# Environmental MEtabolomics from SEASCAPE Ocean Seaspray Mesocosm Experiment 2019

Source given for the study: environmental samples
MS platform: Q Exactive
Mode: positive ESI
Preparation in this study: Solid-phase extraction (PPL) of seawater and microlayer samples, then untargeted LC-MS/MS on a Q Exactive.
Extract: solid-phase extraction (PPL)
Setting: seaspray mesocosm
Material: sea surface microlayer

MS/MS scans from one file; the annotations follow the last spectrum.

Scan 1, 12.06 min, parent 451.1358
m/z=129.052, I=100, assignment=C4H10NaO3+
m/z=225.015, I=13, assignment=C11H6NaO4+
m/z=273.088, I=6, assignment=C17H14NaO2+ (loss of C6H10O6)
m/z=301.083, I=36, assignment=C18H14NaO3+ (loss of C5H10O5)
m/z=331.077, I=7, assignment=C15H16NaO7+ (loss of C8H8O)
m/z=345.072, I=6, assignment=C19H14NaO5+ (loss of C4H10O3)
m/z=451.137, I=20, assignment=C23H24NaO8+ (precursor)
Scan 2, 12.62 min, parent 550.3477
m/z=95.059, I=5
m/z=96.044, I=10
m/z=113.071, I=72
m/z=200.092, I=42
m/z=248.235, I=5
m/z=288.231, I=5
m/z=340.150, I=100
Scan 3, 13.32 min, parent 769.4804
m/z=72.080, I=16, assignment=C4H10N+
m/z=86.096, I=100, assignment=C5H12N+
m/z=159.113, I=31, assignment=C7H15N2O2+
m/z=173.128, I=16, assignment=C8H17N2O2+
m/z=185.164, I=48, assignment=C10H21N2O+
m/z=187.107, I=52, assignment=C8H15N2O3+
m/z=201.123, I=21, assignment=C9H17N2O3+
m/z=213.160, I=34, assignment=C11H21N2O2+
m/z=226.118, I=21, assignment=C10H16N3O3+
m/z=227.175, I=27, assignment=C12H23N2O2+
m/z=240.134, I=52, assignment=C11H18N3O3+
m/z=244.129, I=26
m/z=253.228, I=17, assignment=C15H29N2O+
m/z=255.171, I=25
m/z=258.145, I=22, assignment=C12H16N7+
m/z=282.181, I=55, assignment=C14H24N3O3+
m/z=300.191, I=49
m/z=339.201, I=32
Scan 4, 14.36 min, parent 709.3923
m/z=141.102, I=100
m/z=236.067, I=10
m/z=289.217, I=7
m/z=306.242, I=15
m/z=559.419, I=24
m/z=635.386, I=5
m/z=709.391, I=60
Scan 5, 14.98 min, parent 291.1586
m/z=171.116, I=9, assignment=C13H15+ (loss of C4H8O4)
m/z=173.096, I=21, assignment=C12H13O+ (loss of C5H10O3)
m/z=175.075, I=24, assignment=C11H11O2+ (loss of C6H12O2)
m/z=185.131, I=9, assignment=C14H17+ (loss of C3H6O4)
m/z=187.110, I=6, assignment=C13H15O+ (loss of C4H8O3)
m/z=188.118, I=6
m/z=189.127, I=40, assignment=C13H17O+ (loss of C4H6O3)
m/z=193.049, I=15, assignment=C10H9O4+ (loss of C7H14)
m/z=193.084, I=6
m/z=201.127, I=12, assignment=C14H17O+ (loss of C3H6O3)
m/z=203.142, I=8, assignment=C14H19O+ (loss of C3H4O3)
m/z=207.101, I=35, assignment=C12H15O3+ (loss of C5H8O)
m/z=213.127, I=27, assignment=C15H17O+ (loss of C2H6O3)
m/z=231.138, I=100, assignment=C15H19O2+ (loss of C2H4O2)
m/z=241.120, I=7
m/z=249.147, I=7
m/z=273.147, I=17, assignment=C17H21O3+ (loss of H2O)
m/z=291.158, I=35, assignment=C17H23O4+ (precursor)
Scan 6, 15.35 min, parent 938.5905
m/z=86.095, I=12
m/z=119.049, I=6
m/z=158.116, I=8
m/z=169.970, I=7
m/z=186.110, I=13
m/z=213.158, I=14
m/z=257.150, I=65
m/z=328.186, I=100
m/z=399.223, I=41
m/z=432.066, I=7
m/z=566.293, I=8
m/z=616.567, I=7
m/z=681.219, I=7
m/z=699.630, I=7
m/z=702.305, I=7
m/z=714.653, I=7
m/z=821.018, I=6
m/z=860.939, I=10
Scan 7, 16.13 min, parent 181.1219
m/z=57.070, I=3, assignment=C4H9+ (loss of C7H8O2)
m/z=93.069, I=2, assignment=C7H9+ (loss of C4H8O2)
m/z=97.064, I=3, assignment=C6H9O+ (loss of C5H8O)
m/z=107.085, I=3, assignment=C8H11+ (loss of C3H6O2)
m/z=111.080, I=2, assignment=C7H11O+ (loss of C4H6O)
m/z=121.064, I=2, assignment=C8H9O+ (loss of C3H8O)
m/z=121.101, I=2, assignment=C9H13+ (loss of C2H4O2)
m/z=125.059, I=13, assignment=C7H9O2+ (loss of C4H8)
m/z=135.080, I=2, assignment=C9H11O+ (loss of C2H6O)
m/z=135.116, I=3, assignment=C10H15+ (loss of CH2O2)
m/z=139.075, I=2, assignment=C8H11O2+ (loss of C3H6)
m/z=153.069, I=1
m/z=153.091, I=6, assignment=C9H13O2+ (loss of C2H4)
m/z=153.127, I=3, assignment=C10H17O+ (loss of CO)
m/z=163.111, I=3, assignment=C11H15O+ (loss of H2O)
m/z=165.091, I=2, assignment=C10H13O2+ (loss of CH4)
m/z=166.077, I=3
m/z=181.122, I=100, assignment=C11H17O2+ (precursor)
Scan 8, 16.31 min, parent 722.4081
m/z=198.052, I=26, assignment=C10H9NNaO2+
m/z=287.135, I=11
m/z=319.196, I=11, assignment=C13H27N4O5+
m/z=346.208, I=33
m/z=347.193, I=61, assignment=C17H28N2NaO4+
m/z=354.214, I=49, assignment=C19H29N3NaO2+
m/z=397.218, I=11, assignment=C19H34NaO7+
m/z=398.204, I=57, assignment=C20H29N3NaO4+
m/z=418.267, I=65, assignment=C21H37N3NaO4+
m/z=445.279, I=22
m/z=446.260, I=19, assignment=C19H36N5O7+
m/z=464.272, I=44, assignment=C22H39N3NaO6+
m/z=509.270, I=15
m/z=549.335, I=13, assignment=C36H43N3O2+•
m/z=565.335, I=100, assignment=C30H46N4NaO5+ (loss of C7H11NO3)
m/z=611.342, I=62
m/z=678.422, I=40
m/z=722.412, I=27, assignment=C37H57N5NaO8+ (precursor)
Scan 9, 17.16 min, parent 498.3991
m/z=69.069, I=9, assignment=C5H9+
m/z=70.011, I=5
m/z=73.064, I=17, assignment=C4H9O+
m/z=89.059, I=77, assignment=C4H9O2+
m/z=97.101, I=18, assignment=C7H13+
m/z=111.116, I=17, assignment=C8H15+
m/z=130.875, I=6
m/z=130.883, I=6
m/z=133.085, I=100, assignment=C6H13O3+
m/z=145.086, I=21, assignment=C7H13O3+
m/z=151.096, I=7, assignment=C6H15O4+
m/z=177.111, I=16, assignment=C8H17O4+
m/z=191.179, I=9, assignment=C14H23+
m/z=214.763, I=6
m/z=233.033, I=5
m/z=283.175, I=28, assignment=C12H27O7+
m/z=425.706, I=5
m/z=480.233, I=9
Scan 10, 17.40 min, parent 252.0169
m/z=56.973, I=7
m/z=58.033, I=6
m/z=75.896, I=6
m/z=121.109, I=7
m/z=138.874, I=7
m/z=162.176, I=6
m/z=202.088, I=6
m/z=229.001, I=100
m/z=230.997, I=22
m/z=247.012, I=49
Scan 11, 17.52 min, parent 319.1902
m/z=97.028, I=32, assignment=C5H5O2+
m/z=129.054, I=9, assignment=C6H9O3+ (loss of C13H18O)
m/z=133.101, I=11, assignment=C10H13+ (loss of C9H14O4)
m/z=161.096, I=39, assignment=C11H13O+ (loss of C8H14O3)
m/z=171.115, I=4
m/z=175.110, I=7
m/z=189.127, I=20, assignment=C13H17O+ (loss of C6H10O3)
m/z=190.133, I=6
m/z=191.141, I=7
m/z=217.122, I=100, assignment=C14H17O2+ (loss of C5H10O2)
m/z=227.141, I=5
m/z=241.158, I=5, assignment=C17H21O+ (loss of C2H6O3)
m/z=247.130, I=7
m/z=259.167, I=6
m/z=269.154, I=10, assignment=C18H21O2+ (loss of CH6O2)
m/z=287.163, I=20, assignment=C18H23O3+ (loss of CH4O)
m/z=301.177, I=4
m/z=319.192, I=27, assignment=C19H27O4+ (precursor)
Scan 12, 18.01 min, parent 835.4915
m/z=346.210, I=8
m/z=347.193, I=16, assignment=C17H28N2NaO4+
m/z=380.194, I=29, assignment=C20H27N3NaO3+
m/z=398.204, I=29, assignment=C20H29N3NaO4+
m/z=418.267, I=100, assignment=C21H37N3NaO4+
m/z=419.270, I=18
m/z=446.262, I=8, assignment=C22H37N3NaO5+
m/z=511.288, I=24
m/z=565.335, I=24
m/z=566.339, I=8
m/z=611.340, I=9
m/z=676.403, I=8
m/z=678.419, I=7
m/z=704.397, I=22, assignment=C37H55N5NaO7+ (loss of C6H13NO2)
m/z=705.404, I=8
m/z=722.408, I=24
m/z=723.413, I=9
m/z=835.496, I=9, assignment=C43H68N6NaO9+ (precursor)
Scan 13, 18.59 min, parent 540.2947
m/z=69.070, I=13, assignment=C5H9+
m/z=95.085, I=11, assignment=C7H11+
m/z=97.064, I=41, assignment=C6H9O+
m/z=135.116, I=10, assignment=C10H15+
m/z=137.131, I=12, assignment=C10H17+
m/z=191.179, I=79, assignment=C14H23+
m/z=286.107, I=16, assignment=C16H16NO4+
m/z=312.084, I=11
m/z=314.100, I=14
m/z=330.096, I=57, assignment=C17H16NO6+
m/z=398.229, I=13, assignment=C21H34O7+•
m/z=426.227, I=15, assignment=C25H32NO5+ (loss of C6H10O2)
m/z=440.206, I=19, assignment=C25H30NO6+ (loss of C6H12O)
m/z=454.220, I=11, assignment=C26H32NO6+ (loss of C5H10O)
m/z=466.221, I=9, assignment=C27H32NO6+ (loss of C4H10O)
m/z=476.276, I=13, assignment=C27H40O7+•
m/z=504.273, I=22, assignment=C31H38NO5+ (loss of 2 H2O)
m/z=522.284, I=100, assignment=C31H40NO6+ (loss of H2O)
Scan 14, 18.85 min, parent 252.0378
m/z=131.073, I=4
m/z=158.096, I=26, assignment=C11H12N+ (loss of CH3Br)
m/z=173.120, I=100, assignment=C12H15N+•
m/z=252.038, I=81, assignment=C12H15BrN+ (precursor)
Scan 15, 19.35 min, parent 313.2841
m/z=57.070, I=59, assignment=C4H9+
m/z=100.075, I=15, assignment=C5H10NO+
m/z=118.086, I=14, assignment=C5H12NO2+ (loss of C13H25N)
m/z=156.138, I=100, assignment=C9H18NO+ (loss of C9H19NO)
Scan 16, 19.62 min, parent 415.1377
m/z=89.059, I=5, assignment=C4H9O2+
m/z=119.085, I=6, assignment=C9H11+
m/z=351.123, I=6
m/z=355.117, I=4, assignment=C20H19O6+ (loss of C2H4O2)
m/z=369.133, I=20, assignment=C21H21O6+ (loss of CH2O2)
m/z=379.117, I=26, assignment=C22H19O6+ (loss of 2 H2O)
m/z=380.126, I=5
m/z=382.104, I=19, assignment=C21H18O7+•
m/z=397.127, I=100, assignment=C22H21O7+ (loss of H2O)
m/z=415.139, I=28, assignment=C22H23O8+ (precursor)
Scan 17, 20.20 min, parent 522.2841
m/z=69.069, I=19, assignment=C5H9+
m/z=95.085, I=10, assignment=C7H11+
m/z=97.064, I=52, assignment=C6H9O+
m/z=109.101, I=10, assignment=C8H13+
m/z=121.101, I=10, assignment=C9H13+
m/z=135.117, I=14, assignment=C10H15+
m/z=137.133, I=14, assignment=C10H17+
m/z=191.179, I=84, assignment=C14H23+
m/z=286.106, I=25, assignment=C16H16NO4+
m/z=314.102, I=11, assignment=C17H16NO5+
m/z=330.097, I=63, assignment=C17H16NO6+ (loss of C14H24)
m/z=398.230, I=17
m/z=440.203, I=18
m/z=458.269, I=9, assignment=C30H36NO3+ (loss of CH2O2 + H2O)
m/z=476.280, I=22
m/z=486.261, I=10, assignment=C31H36NO4+ (loss of 2 H2O)
m/z=504.272, I=26, assignment=C31H38NO5+ (loss of H2O)
m/z=522.284, I=100, assignment=C31H40NO6+ (precursor)
Scan 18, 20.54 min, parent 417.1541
m/z=121.028, I=8, assignment=C7H5O2+
m/z=239.106, I=9, assignment=C16H15O2+ (loss of C6H10O6)
m/z=311.126, I=5, assignment=C19H19O4+ (loss of C3H6O4)
m/z=328.093, I=6
m/z=329.102, I=11, assignment=C18H17O6+ (loss of C4H8O2)
m/z=338.114, I=20, assignment=C20H18O5+•
m/z=339.122, I=51, assignment=C20H19O5+ (loss of C2H6O3)
m/z=343.118, I=5, assignment=C19H19O6+ (loss of C3H6O2)
m/z=353.136, I=6, assignment=C21H21O5+ (loss of CH2O2 + H2O)
m/z=357.133, I=24, assignment=C20H21O6+ (loss of C2H4O2)
m/z=361.142, I=9
m/z=363.122, I=17, assignment=C22H19O5+ (loss of 3 H2O)
m/z=366.109, I=6
m/z=371.148, I=44, assignment=C21H23O6+ (loss of CH2O2)
m/z=381.133, I=47, assignment=C22H21O6+ (loss of 2 H2O)
m/z=399.144, I=100, assignment=C22H23O7+ (loss of H2O)
m/z=417.155, I=24, assignment=C22H25O8+ (precursor)
Scan 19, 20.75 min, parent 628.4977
m/z=57.069, I=12, assignment=C4H9+
m/z=63.047, I=5
m/z=65.067, I=4
m/z=71.085, I=24, assignment=C5H11+
m/z=73.064, I=7, assignment=C4H9O+
m/z=83.085, I=5, assignment=C6H11+
m/z=85.101, I=19, assignment=C6H13+
m/z=87.043, I=7, assignment=C4H7O2+
m/z=89.059, I=100, assignment=C4H9O2+
m/z=91.970, I=4
m/z=117.090, I=9
m/z=133.086, I=42, assignment=C6H13O3+
m/z=156.196, I=4
m/z=177.111, I=12, assignment=C8H17O4+
m/z=461.280, I=4
m/z=541.263, I=7
m/z=595.579, I=4
m/z=606.512, I=4
Scan 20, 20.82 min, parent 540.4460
m/z=57.069, I=11, assignment=C4H9+
m/z=69.069, I=5, assignment=C5H9+
m/z=71.085, I=22, assignment=C5H11+
m/z=85.101, I=18, assignment=C6H13+
m/z=87.043, I=9, assignment=C4H7O2+
m/z=89.059, I=100
m/z=97.100, I=8, assignment=C7H13+
m/z=107.069, I=8, assignment=C4H11O3+
m/z=117.090, I=4, assignment=C6H13O2+
m/z=133.086, I=59
m/z=177.110, I=12
m/z=227.952, I=5
m/z=256.264, I=26, assignment=C16H34NO+
m/z=283.260, I=9
m/z=285.183, I=4
m/z=311.295, I=18
m/z=484.410, I=5
m/z=513.724, I=5
Scan 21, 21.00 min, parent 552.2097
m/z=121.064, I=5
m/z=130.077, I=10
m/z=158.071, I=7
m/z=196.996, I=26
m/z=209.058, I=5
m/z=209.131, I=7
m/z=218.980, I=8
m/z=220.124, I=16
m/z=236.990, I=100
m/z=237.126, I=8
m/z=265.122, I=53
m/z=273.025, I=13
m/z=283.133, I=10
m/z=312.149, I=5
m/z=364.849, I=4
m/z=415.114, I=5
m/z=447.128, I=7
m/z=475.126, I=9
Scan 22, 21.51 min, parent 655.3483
m/z=539.264, I=3, assignment=C32H35N4O4+ (loss of C6H12O2)
m/z=540.266, I=1
m/z=565.278, I=5, assignment=C34H37N4O4+ (loss of C4H10O2)
m/z=566.282, I=2
m/z=582.320, I=3, assignment=C37H44NO5+ (loss of CH3N3O)
m/z=597.306, I=27, assignment=C35H41N4O5+ (loss of C3H6O)
m/z=598.309, I=10
m/z=599.313, I=2
m/z=623.321, I=10, assignment=C37H43N4O5+ (loss of CH4O)
m/z=624.327, I=10
m/z=625.310, I=6
m/z=626.304, I=2
m/z=655.348, I=100, assignment=C38H47N4O6+ (precursor)
Scan 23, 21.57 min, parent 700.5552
m/z=57.069, I=12, assignment=C4H9+
m/z=71.085, I=25, assignment=C5H11+
m/z=72.083, I=4
m/z=73.064, I=4, assignment=C4H9O+
m/z=83.085, I=7, assignment=C6H11+
m/z=85.101, I=20, assignment=C6H13+
m/z=87.043, I=14, assignment=C4H7O2+
m/z=89.059, I=100, assignment=C4H9O2+
m/z=102.066, I=7
m/z=107.069, I=9, assignment=C4H11O3+
m/z=117.090, I=8, assignment=C6H13O2+
m/z=128.867, I=4
m/z=133.085, I=40, assignment=C6H13O3+
m/z=177.111, I=10, assignment=C8H17O4+
m/z=240.296, I=5
m/z=411.889, I=4
m/z=490.569, I=5
m/z=516.374, I=7
Scan 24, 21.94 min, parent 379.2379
m/z=251.081, I=49, assignment=C15H11N2O2+ (loss of C9H20)
m/z=308.151, I=100, assignment=C19H20N2O2+•
m/z=321.158, I=6, assignment=C20H21N2O2+ (loss of C4H10)
m/z=322.162, I=20
m/z=379.235, I=12, assignment=C24H31N2O2+ (precursor)

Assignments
1 (451.1358): Likely formula C23H24O8 ([M+Na]+, ion C23H24NaO8+).
2 (550.3477): No confident match or formula.
3 (769.4804): Likely formula C36H64N8O10 ([M+H]+, ion C36H65N8O10+).
4 (709.3923): Unknown.
5 (291.1586): Composition C17H23O4+; not identified further.
6 (938.5905): Unassigned.
7 (181.1219): Composition C11H17O2+; not identified further.
8 (722.4081): Likely formula C37H57N5O8 ([M+Na]+, ion C37H57N5NaO8+).
9 (498.3991): Likely formula C25H52O8 ([M+NH4]+, ion C25H56NO8+).
10 (252.0169): No annotation.
11 (319.1902): Composition C19H27O4+; not identified further.
12 (835.4915): Likely formula C43H68N6O9 ([M+Na]+, ion C43H68N6NaO9+).
13 (540.2947): Best ion formula, uncertain: C31H42NO7+.
14 (252.0378): Likely formula C12H14BrN ([M+H]+, ion C12H15BrN+).
Possible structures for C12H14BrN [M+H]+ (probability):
  6-bromo-2,2,4-trimethyl-1H-quinoline, CC1=CC(C)(C)Nc2ccc(Br)cc21: 28%
  7-bromo-2,2,4-trimethyl-1H-quinoline, CC1=CC(C)(C)Nc2cc(Br)ccc21: 10%
  8-bromo-2,2,4-trimethyl-1H-quinoline, CC1=CC(C)(C)Nc2c(Br)cccc21: 6%
  other: 56%
15 (313.2841): Likely formula C18H36N2O2 ([M+H]+, ion C18H37N2O2+). Class: Carboxylic acids and derivatives.
Possible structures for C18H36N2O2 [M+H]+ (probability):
  N,N,N',N'-tetrabutyloxamide, CCCCN(CCCC)C(=O)C(=O)N(CCCC)CCCC: 10%
  N,N,N',N'-tetrakis(2-methylpropyl)oxamide, CC(C)CN(CC(C)C)C(=O)C(=O)N(CC(C)C)CC(C)C: 7%
  other: 83%
16 (415.1377): Likely formula C22H22O8 ([M+H]+, ion C22H23O8+).
17 (522.2841): Composition C31H40NO6+; not identified further.
18 (417.1541): Likely formula C22H24O8 ([M+H]+, ion C22H25O8+).
19 (628.4977): Likely formula C32H66O10 ([M+NH4]+, ion C32H70NO10+). Class: Organooxygen compounds.
Possible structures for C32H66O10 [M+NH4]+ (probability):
  CCCCCCCCCCCCCCOCCOCCOCCOCCOCCOCCOCCOCCOCCO: 50%
  other: 50%
20 (540.4460): Composition C28H62NO8+; not identified further.
21 (552.2097): Not annotated.
22 (655.3483): Likely formula C38H46N4O6 ([M+H]+, ion C38H47N4O6+).
Possible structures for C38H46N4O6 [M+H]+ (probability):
  COC(=O)CCC1=C(C)c2cc3[nH]c(cc4[nH]c(cc5nc(cc1n2)C(CCC(=O)OC)=C5C)c(C(C)OC)c4C)c(C(C)OC)c3C: 30%
  C=CCOC(=O)CCC1C(C)C2=Cc3[nH]c(c(C(C)=O)c3C)C=C3NC(=Cc4[nH]c5c(c4C)=C(O)C(C(=O)OC)C=5C1N2)C(CC)C3C: 4%
  other: 66%
23 (700.5552): Likely formula C36H74O11 ([M+NH4]+, ion C36H78NO11+).
Possible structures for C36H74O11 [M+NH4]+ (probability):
  CCCCCCCCCCCCCCCCOCCOCCOCCOCCOCCOCCOCCOCCOCCOCCO: 51%
  other: 49%
24 (379.2379): Likely formula C24H30N2O2 ([M+H]+, ion C24H31N2O2+).
Possible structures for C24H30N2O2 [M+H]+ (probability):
  1,4-bis(pentylamino)anthracene-9,10-dione, CCCCCNc1ccc(NCCCCC)c2c1C(=O)c1ccccc1C2=O: 51%
  1,4-bis(3-methylbutylamino)anthracene-9,10-dione, CC(C)CCNc1ccc(NCCC(C)C)c2c1C(=O)c1ccccc1C2=O: 10%
  other: 39%
